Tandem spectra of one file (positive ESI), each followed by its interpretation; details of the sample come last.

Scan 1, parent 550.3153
82.925 31
86.097 80 C5H12N+
104.107 999 C5H14NO+
184.074 839 C5H15NO4P+
333.689 108
420.946 33
424.209 68 C18H35NO8P+ (loss of C8H14O)
438.225 41 C19H37NO8P+ (loss of C7H12O)
532.304 283 C26H47NO8P+ (loss of H2O)
550.314 194 C26H49NO9P+ precursor
What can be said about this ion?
Composition C26H49NO9P+; not identified further. Likely class: Glycerophospholipids. Estimated probability 0.93. RT 359 s.

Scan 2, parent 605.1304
153.018 553 C7H5O4+
231.066 66 C13H11O4+
269.045 137 C15H9O5+
271.060 385 C15H11O5+
297.040 999 C16H9O6+
317.030 87 C15H9O8+
423.071 680 C22H15O9+ (loss of C9H10O4)
435.108 55 C24H19O8+ (loss of C7H6O5)
461.088 30 C25H17O9+ (loss of C6H8O4)
What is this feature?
Level 3: related to the [M+H]+ ion of Kolaflavanone, COc1ccc(C2Oc3c(c(O)cc(O)c3C3C(=O)c4c(O)cc(O)cc4OC3c3ccc(O)cc3)C(=O)C2O)cc1O, with +O (+15.9949 Da). 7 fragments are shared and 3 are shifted. Likely C31H24O13, observed as [M+H]+. Most simply an extra oxygen (hydroxylated or oxidized form), position undetermined. RT 333 s.

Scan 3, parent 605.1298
82.930 32
153.018 661 C7H5O4+
230.222 30
231.065 79 C13H11O4+
269.045 125 C15H9O5+
270.928 43
271.061 385 C15H11O5+
297.040 999 C16H9O6+
317.030 64 C15H9O8+
420.754 61
423.071 745 C22H15O9+ (loss of C9H10O4)
423.129 36
435.108 88 C24H19O8+ (loss of C7H6O5)
461.089 60 C25H17O9+ (loss of C6H8O4)
What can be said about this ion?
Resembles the [M+H]+ spectrum of Kolaflavanone (COc1ccc(C2Oc3c(c(O)cc(O)c3C3C(=O)c4c(O)cc(O)cc4OC3c3ccc(O)cc3)C(=O)C2O)cc1O, m/z 589.1341); the precursor differs by +O. 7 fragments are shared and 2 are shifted. So [M+H]+ of C31H24O13. Probably an extra oxygen (hydroxylated or oxidized form); the site is not known. The formula is firmer than the structure. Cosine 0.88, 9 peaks. RT 267 s.

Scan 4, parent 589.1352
153.018 412 C7H5O4+
231.066 55 C13H11O4+
269.045 113 C15H9O5+
271.060 396 C15H11O5+ (piece *C1C(=O)c2c(O)cc(O)cc2OC1c1ccc(O)cc1)
297.040 999 C16H9O6+
317.030 53 C15H9O8+
419.114 64 C24H19O7+ (loss of C7H6O5)
423.071 755 C22H15O9+ (loss of C9H10O3)
445.092 36 C25H17O8+ (loss of C6H8O4)
What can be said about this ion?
Kolaflavanone, C31H24O12, [M+H]+, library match (level 2). SMILES c1(O)cc(O)c(C2C(=O)c3c(O)cc(O)cc3OC2c2ccc(O)cc2)c2c1C(=O)C(O)C(c1ccc(OC)c(O)c1)O2 Regioisomers cannot be ruled out by MS2. Compound class: Phenylpropanoids and polyketides > Flavonoids. RT 360 s.

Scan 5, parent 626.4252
70.066 76 C4H8N+
115.087 141 C5H11N2O+
185.128 110 C9H17N2O2+
215.139 91 C10H19N2O3+
216.135 244 C9H18N3O3+
227.176 235 C12H23N2O2+
298.214 301 C15H28N3O3+
311.210 89
329.217 109 C13H27N7O3+•
381.251 133
383.302 99 C20H39N4O3+
399.259 70
400.256 75 C18H34N5O5+
495.326 81
512.340 75
513.340 145 C24H45N6O6+ (loss of C6H11NO)
608.417 231 C30H54N7O6+ (loss of H2O)
626.424 999 C30H56N7O7+ precursor
Identity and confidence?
Ion C30H56N7O7+, likely [M+H]+ of C30H55N7O7; structure open. Likely class: Carboxylic acids and derivatives. Estimated probability 0.92. RT 307 s.

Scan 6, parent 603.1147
82.926 62
153.018 734 C7H5O4+
182.107 61
231.065 70 C13H11O4+
273.725 72
333.060 138 C16H13O8+
333.698 242
333.766 64
345.062 199 C17H13O8+
437.087 168 C23H17O9+ (loss of C8H6O4)
449.089 468 C24H17O9+ (loss of C7H6O4)
451.103 999 C24H19O9+ (loss of C7H4O4)
477.084 437 C25H17O10+ (loss of C6H6O3)
497.071 174 C24H17O12+ (loss of C7H6O)
585.106 104 C31H21O12+ (loss of H2O)
595.599 79
603.116 196 C31H23O13+ precursor
Best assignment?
Ion C31H23O13+, likely [M+H]+ of C31H22O13; structure open. Likely class: Flavonoids. Estimated probability 0.94. RT 367 s.

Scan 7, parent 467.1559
123.044 88 C7H7O2+
140.047 99
153.055 83 C8H9O3+
155.070 855 C8H11O3+
165.055 56 C9H9O3+
167.070 33
180.078 30
181.050 999 C9H9O4+
183.065 67 C9H11O4+
193.050 64 C10H9O4+
207.065 69 C11H11O4+
208.073 164 C11H12O4+•
209.044 70 C10H9O5+
223.061 36
225.076 449 C11H13O5+
226.084 149 C11H14O5+•
241.070 116 C11H13O6+
267.086 66 C13H15O6+
Best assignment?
Ion C22H27O11+, likely [M+H]+ of C22H26O11; structure open. Likely class: Organooxygen compounds. Estimated probability 0.96. RT 275 s.

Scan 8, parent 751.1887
82.927 44
153.019 503 C7H5O4+
179.991 31
205.156 33
231.066 45 C13H11O4+
267.095 32
269.044 46 C15H9O5+
271.060 269 C15H11O5+
297.040 732 C16H9O6+
298.698 34
317.030 35
405.101 33
419.111 76 C24H19O7+
420.782 39
423.071 999 C22H15O9+
445.094 48 C25H17O8+
670.430 45
736.558 37
Identity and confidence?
Ion C37H35O17+, likely [M+H]+ of C37H34O17; structure open. Likely class: Flavonoids. Estimated probability 0.91. RT 297 s.

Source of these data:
Sample origin: Harpagophytum procumbens
Mass spectrometer: Orbitrap Fusion
Material: stem
Setting: botanical garden, adult live plants
Dataset: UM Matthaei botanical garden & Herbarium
Tags: Plant peptides
